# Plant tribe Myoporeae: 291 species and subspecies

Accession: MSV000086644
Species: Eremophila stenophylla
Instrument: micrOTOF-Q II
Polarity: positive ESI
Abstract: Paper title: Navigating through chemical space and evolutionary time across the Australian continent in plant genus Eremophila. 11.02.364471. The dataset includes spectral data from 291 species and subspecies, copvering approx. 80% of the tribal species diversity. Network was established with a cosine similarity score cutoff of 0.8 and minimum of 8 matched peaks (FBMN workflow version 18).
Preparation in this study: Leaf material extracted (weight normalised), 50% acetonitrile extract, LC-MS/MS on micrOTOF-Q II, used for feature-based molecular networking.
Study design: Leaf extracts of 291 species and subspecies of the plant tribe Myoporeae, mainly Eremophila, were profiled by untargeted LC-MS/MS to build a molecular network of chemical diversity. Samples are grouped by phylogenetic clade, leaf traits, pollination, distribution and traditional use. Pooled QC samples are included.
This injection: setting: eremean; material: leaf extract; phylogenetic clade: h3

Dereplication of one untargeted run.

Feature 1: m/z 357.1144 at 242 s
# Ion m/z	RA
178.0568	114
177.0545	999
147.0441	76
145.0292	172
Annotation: C16H21O9+; most likely C16H20O9 as [M+H]+. No structure assigned. Likely class: Cinnamic acids and derivatives. (p = 0.98).
Ranked candidates for C16H20O9 [M+H]+: Feruloyl Hexoside, COc1cc(C=CC(=O)OC2OC(CO)C(O)C(O)C2O)ccc1O: 0.20; HY-N2723, COc1cc(C=CC(=O)OCC2OC(O)C(O)C(O)C2O)ccc1O: 0.08; none of these: 0.72
Fragment ions: 177.0545 C10H9O3+; 147.0441 C9H7O2+; 145.0292 C9H5O2+

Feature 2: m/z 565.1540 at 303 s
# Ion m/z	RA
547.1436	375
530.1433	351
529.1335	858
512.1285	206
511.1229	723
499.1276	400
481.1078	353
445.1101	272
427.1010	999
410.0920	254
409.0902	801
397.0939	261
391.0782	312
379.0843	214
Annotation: [M+H]+ of C26H28O14: Isoschaftoside, O=c1cc(-c2ccc(O)cc2)oc2c(C3OC(CO)C(O)C(O)C3O)c(O)c(C3OCC(O)C(O)C3O)c(O)c12, or an isomer much like it. Likely class: Flavonoids. (p = 0.93).
Ranked candidates for C26H28O14 [M+H]+: Isoschaftoside, O=c1cc(-c2ccc(O)cc2)oc2c(C3OC(CO)C(O)C(O)C3O)c(O)c(C3OCC(O)C(O)C3O)c(O)c12: 0.27; Schaftoside, O=c1cc(-c2ccc(O)cc2)oc2c(C3OCC(O)C(O)C3O)c(O)c(C3OC(CO)C(O)C(O)C3O)c(O)c12: 0.25; none of these: 0.48
Fragment ions: 547.1436 C26H27O13+ (loss of H2O); 529.1335 C26H25O12+ (loss of 2 H2O); 511.1229 C26H23O11+ (loss of 3 H2O); 499.1276 C25H23O11+ (loss of CH6O3); 481.1078 C25H21O10+ (loss of CH8O4); 445.1101 C22H21O10+; 427.1010 C22H19O9+; 379.0843 C14H19O12+

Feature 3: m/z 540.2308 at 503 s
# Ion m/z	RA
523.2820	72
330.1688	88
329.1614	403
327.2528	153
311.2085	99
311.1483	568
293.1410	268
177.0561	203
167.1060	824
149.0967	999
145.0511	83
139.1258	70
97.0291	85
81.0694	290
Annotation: Composition C22H38NO14+; not identified further. Likely class: Saccharolipids. (p = 0.94).
Fragment ions: 330.1688 C19H24NO4+; 329.1614 C16H25O7+; 327.2528 C19H35O4+; 311.1483 C16H23O6+; 177.0561 C10H9O3+; 167.1060 C10H15O2+; 149.0967 C10H13O+; 145.0511 C6H9O4+; 97.0291 C5H5O2+; 81.0694 C6H9+
